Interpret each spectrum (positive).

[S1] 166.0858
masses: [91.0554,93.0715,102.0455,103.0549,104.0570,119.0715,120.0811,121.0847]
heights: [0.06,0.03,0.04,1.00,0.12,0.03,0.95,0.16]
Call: [M+H]+ of C9H11NO2: Phenylalanine, NC(Cc1ccccc1)C(=O)O. Likely class: Carboxylic acids and derivatives. Confidence 0.92. Eluted at 1.2 min.
Structure candidates for C9H11NO2 [M+H]+, most likely first: Phenylalanine, NC(Cc1ccccc1)C(=O)O, p=92% | not listed, p=8%
Assigned peaks: m/z 120.0811 C8H10N+ phenylalanine immonium | m/z 103.0549 C8H7+ (loss of CH5NO2) | m/z 91.0554 C7H7+ benzyl/tropylium

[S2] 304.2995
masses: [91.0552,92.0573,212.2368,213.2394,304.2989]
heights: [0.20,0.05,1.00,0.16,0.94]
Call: [M]+ of C21H38N: Benzododecinium, CCCCCCCCCCCC[N+](C)(C)Cc1ccccc1, or an isomer much like it. Likely class: Benzene and substituted derivatives. Confidence 0.97. Eluted at 7.6 min.
Structure candidates for C21H38N [M]+, most likely first: Benzododecinium, CCCCCCCCCCCC[N+](C)(C)Cc1ccccc1, p=97% | not listed, p=3%
Assigned peaks: m/z 304.2989 precursor | m/z 212.2368 C14H30N+ (loss of C7H8) | m/z 91.0552 C7H7+

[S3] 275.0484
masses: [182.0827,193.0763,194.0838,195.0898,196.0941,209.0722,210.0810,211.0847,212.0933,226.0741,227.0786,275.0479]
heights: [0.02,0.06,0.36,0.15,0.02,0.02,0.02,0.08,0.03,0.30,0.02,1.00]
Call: Neutral formula C13H10N2O3S ([M+H]+); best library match Ensulizole, SMILES O=S(=O)(O)c1ccc2[nH]c(-c3ccccc3)nc2c1. (Organoheterocyclic compounds / Benzimidazoles). Eluted at 3.1 min.
Assigned peaks: m/z 275.0479 precursor | m/z 211.0847 C13H11N2O+ (loss of O2S) | m/z 193.0763 C13H9N2+ (loss of H2O3S)

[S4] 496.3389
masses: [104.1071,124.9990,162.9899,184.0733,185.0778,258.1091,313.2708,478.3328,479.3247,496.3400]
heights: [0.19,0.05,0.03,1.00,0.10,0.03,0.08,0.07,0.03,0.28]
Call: [M+H]+ of LPC 16:0, C24H50NO7P (rule-based lipid annotation). Eluted at 7.8 min.
Assigned peaks: m/z 496.3400 precursor | m/z 478.3328 C24H49NO6P+ (loss of H2O) | m/z 313.2708 C19H37O3+ (loss of C5H14NO4P) | m/z 184.0733 C5H15NO4P+ | m/z 124.9990 C2H6O4P+ | m/z 104.1071 C5H14NO+

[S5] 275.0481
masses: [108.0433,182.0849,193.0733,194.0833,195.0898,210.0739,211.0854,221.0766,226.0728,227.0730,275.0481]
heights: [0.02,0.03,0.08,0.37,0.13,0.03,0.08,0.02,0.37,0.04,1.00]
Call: Ensulizole, C13H10N2O3S, [M+H]+, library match (level 2). SMILES O=S(=O)(O)c1ccc2[nH]c(-c3ccccc3)nc2c1. Compound class: Organoheterocyclic compounds / Benzimidazoles. Eluted at 3.0 min.
Assigned peaks: m/z 275.0481 precursor | m/z 211.0854 C13H11N2O+ (loss of O2S) | m/z 195.0898 C13H11N2+ (loss of SO3) | m/z 108.0433 C6H6NO+ (loss of C7H5NO2S)

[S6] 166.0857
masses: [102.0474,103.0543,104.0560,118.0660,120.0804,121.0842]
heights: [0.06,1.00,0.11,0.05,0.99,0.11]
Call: [M+H]+ of C9H11NO2: Phenylalanine, NC(Cc1ccccc1)C(=O)O. Likely class: Carboxylic acids and derivatives. Confidence 0.92. Eluted at 0.9 min.
Structure candidates for C9H11NO2 [M+H]+, most likely first: Phenylalanine, NC(Cc1ccccc1)C(=O)O, p=92% | not listed, p=8%
Assigned peaks: m/z 120.0804 C8H10N+ phenylalanine immonium | m/z 118.0660 C8H8N+ (loss of CH4O2) | m/z 103.0543 C8H7+ (loss of CH5NO2)

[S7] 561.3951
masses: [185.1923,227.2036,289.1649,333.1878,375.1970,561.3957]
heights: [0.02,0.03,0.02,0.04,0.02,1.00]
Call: Ion formula C28H58NaO9+; adduct and structure open. Confidence 0.92. Eluted at 8.2 min.
Structure candidates for C28H58O9 [M+Na]+, most likely first: Octaethylene glycol monododecyl ether, CCCCCCCCCCCCOCCOCCOCCOCCOCCOCCOCCOCCO, p=26% | CCCCCCCCCCOCCOCCOCCOCCOCCOCCOCCOCCOCC, p=3% | not listed, p=71%
Assigned peaks: m/z 561.3957 precursor | m/z 375.1970 C16H32NaO8+ (loss of C12H26O) | m/z 333.1878 C14H30NaO7+

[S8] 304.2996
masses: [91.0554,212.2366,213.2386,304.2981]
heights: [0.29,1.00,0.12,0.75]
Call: [M]+ of C21H38N: Benzododecinium, CCCCCCCCCCCC[N+](C)(C)Cc1ccccc1, or an isomer much like it. Likely class: Benzene and substituted derivatives. Confidence 0.97. Eluted at 7.7 min.
Structure candidates for C21H38N [M]+, most likely first: Benzododecinium, CCCCCCCCCCCC[N+](C)(C)Cc1ccccc1, p=97% | not listed, p=3%
Assigned peaks: m/z 304.2981 precursor | m/z 212.2366 C14H30N+ (loss of C7H8) | m/z 91.0554 C7H7+

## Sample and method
Species named by the depositors: Homo sapiens
MS platform: maXis
This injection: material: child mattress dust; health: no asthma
Dataset: Mattress Dust
